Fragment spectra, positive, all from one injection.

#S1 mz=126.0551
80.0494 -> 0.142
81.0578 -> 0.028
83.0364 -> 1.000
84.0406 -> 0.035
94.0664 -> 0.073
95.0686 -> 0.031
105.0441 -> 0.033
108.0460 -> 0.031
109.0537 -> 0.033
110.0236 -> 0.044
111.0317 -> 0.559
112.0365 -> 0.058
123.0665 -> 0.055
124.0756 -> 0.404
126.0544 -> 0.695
Ion C6H8NO2+, likely [M+H]+ of C6H7NO2; structure open. Retention 0.4 min.
Peak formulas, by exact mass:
- 126.0544 C6H8NO2+ precursor
- 110.0236 C5H4NO2+ (loss of CH4)
- 80.0494 C5H6N+ (loss of CH2O2)

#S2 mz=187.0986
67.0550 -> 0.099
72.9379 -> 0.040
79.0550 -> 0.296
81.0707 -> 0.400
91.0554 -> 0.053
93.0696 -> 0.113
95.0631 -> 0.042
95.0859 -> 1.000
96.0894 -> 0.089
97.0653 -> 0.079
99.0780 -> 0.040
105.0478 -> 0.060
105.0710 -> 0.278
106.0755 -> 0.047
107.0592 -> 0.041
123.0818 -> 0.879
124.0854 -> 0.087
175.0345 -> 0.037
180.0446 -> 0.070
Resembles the [M+H]+ spectrum of Azelaic acid (O=C(O)CCCCCCCC(=O)O, m/z 189.1121); the precursor differs by -H2. (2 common, 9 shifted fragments) So [M+H]+ of C9H14O4. Most simply two fewer hydrogens (one more ring or double bond), position undetermined. Treat the relationship as a lead only. Retention 2.6 min.
Peak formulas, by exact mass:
- 123.0818 C8H11O+ (loss of CH2O2 + H2O)
- 105.0710 C8H9+ (loss of CH6O4)
- 95.0859 C7H11+ (loss of C2H4O4)
- 93.0696 C7H9+ (loss of C2H6O4)
- 91.0554 C7H7+ (loss of C2H8O4)
- 81.0707 C6H9+
- 79.0550 C6H7+
- 67.0550 C5H7+

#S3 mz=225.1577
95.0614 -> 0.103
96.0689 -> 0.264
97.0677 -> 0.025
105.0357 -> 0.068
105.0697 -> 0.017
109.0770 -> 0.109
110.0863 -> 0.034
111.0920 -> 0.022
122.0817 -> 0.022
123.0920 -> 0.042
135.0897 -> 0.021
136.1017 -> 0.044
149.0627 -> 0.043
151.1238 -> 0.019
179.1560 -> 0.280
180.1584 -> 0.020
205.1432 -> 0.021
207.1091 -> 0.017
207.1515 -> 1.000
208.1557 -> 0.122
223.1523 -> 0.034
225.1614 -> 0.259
Ion C12H21N2O2+, likely [M+H]+ of C12H20N2O2; structure open. Retention 2.8 min.
Peak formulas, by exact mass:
- 225.1614 C12H21N2O2+ precursor
- 207.1515 C12H19N2O+ (loss of H2O)
- 179.1560 C11H19N2+ (loss of CH2O2)
- 123.0920 C7H11N2+
- 109.0770 C6H9N2+
- 95.0614 C5H7N2+
Chance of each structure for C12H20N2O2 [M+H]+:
- 8-(1-methylimidazol-2-yl)octanoic acid, Cn1ccnc1CCCCCCCC(=O)O, p=0.50
- not listed, p=0.50

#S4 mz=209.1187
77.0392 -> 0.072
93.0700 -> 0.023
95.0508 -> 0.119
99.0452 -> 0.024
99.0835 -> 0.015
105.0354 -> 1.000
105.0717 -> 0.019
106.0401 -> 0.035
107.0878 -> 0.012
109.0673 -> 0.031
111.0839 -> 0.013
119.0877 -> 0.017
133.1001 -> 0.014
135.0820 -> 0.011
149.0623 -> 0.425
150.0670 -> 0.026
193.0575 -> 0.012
Ion C12H17O3+, likely [M+H]+ of C12H16O3; structure open. Retention 4.0 min.
Peak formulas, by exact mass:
- 105.0354 C7H5O+
- 95.0508 C6H7O+
- 77.0392 C6H5+
Chance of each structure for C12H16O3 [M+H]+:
- 2-propoxyethyl benzoate, CCCOCCOC(=O)c1ccccc1, p=0.33
- 2-propan-2-yloxyethyl benzoate, CC(C)OCCOC(=O)c1ccccc1, p=0.09
- not listed, p=0.58

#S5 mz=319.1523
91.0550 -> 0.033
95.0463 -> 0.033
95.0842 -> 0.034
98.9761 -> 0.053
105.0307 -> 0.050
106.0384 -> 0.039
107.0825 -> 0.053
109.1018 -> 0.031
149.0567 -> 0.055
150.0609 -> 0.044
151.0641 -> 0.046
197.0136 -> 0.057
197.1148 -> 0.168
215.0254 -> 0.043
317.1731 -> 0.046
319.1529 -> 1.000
Ion C16H24NaO5+, likely [M+Na]+ of C16H24O5; structure open. Retention 5.1 min.
Peak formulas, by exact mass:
- 319.1529 C16H24NaO5+ precursor
- 197.1148 C9H18NaO3+
- 149.0567 C7H10NaO2+
- 109.1018 C8H13+
- 105.0307 C5H6NaO+
- 95.0463 C4H8NaO+
- 91.0550 C7H7+
Chance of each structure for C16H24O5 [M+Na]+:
- 2-[2-(2-propoxyethoxy)ethoxy]ethyl benzoate, CCCOCCOCCOCCOC(=O)c1ccccc1 (in silico), p=0.13
- 2-[2-(2-hydroxypropoxy)propoxy]propyl benzoate, CC(O)COC(C)COC(C)COC(=O)c1ccccc1, p=0.08
- CC(CO)OCC(C)OCC(C)OC(=O)c1ccccc1, p=0.06
- 2-[2-(2-propan-2-yloxyethoxy)ethoxy]ethyl benzoate, CC(C)OCCOCCOCCOC(=O)c1ccccc1, p=0.05
- not listed, p=0.68

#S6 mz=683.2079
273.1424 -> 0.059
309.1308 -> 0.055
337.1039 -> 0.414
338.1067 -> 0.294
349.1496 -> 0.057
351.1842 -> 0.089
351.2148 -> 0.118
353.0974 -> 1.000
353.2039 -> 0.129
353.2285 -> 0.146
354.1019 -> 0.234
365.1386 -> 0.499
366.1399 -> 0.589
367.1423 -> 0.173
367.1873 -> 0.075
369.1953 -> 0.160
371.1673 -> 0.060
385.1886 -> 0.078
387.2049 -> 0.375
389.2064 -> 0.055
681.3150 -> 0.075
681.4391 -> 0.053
Composition C36H36NaO12+; not identified further. Retention 5.2 min.
Peak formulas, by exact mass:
- 389.2064 C24H30NaO3+
- 351.1842 C19H27O6+

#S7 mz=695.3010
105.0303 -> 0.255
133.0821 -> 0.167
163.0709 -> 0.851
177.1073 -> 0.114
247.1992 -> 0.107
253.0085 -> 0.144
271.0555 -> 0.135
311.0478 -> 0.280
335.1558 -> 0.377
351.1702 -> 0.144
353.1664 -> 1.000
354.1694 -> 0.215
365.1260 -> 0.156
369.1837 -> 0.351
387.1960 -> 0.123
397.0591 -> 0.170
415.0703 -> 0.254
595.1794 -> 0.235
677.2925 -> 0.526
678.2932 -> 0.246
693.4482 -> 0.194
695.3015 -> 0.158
Ion C35H41F2N6O7+; neutral C35H40F2N6O7, RDBE 18; structure open. Retention 6.9 min.
Peak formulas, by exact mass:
- 695.3015 C35H41F2N6O7+ precursor
- 677.2925 C35H39F2N6O6+ (loss of H2O)
- 595.1794 C28H25F2N6O7+
- 163.0709 C5H11N2O4+
- 105.0303 C2H5N2O3+

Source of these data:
Species: Homo sapiens
Mass spectrometer: maXis
Preparation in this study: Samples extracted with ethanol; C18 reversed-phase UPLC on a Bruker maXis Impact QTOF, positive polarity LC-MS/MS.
Method: C18 RP-UPLC maXis Impact positive mode
Material: oral cavity swab
Clinical group: healthy late preterm infant
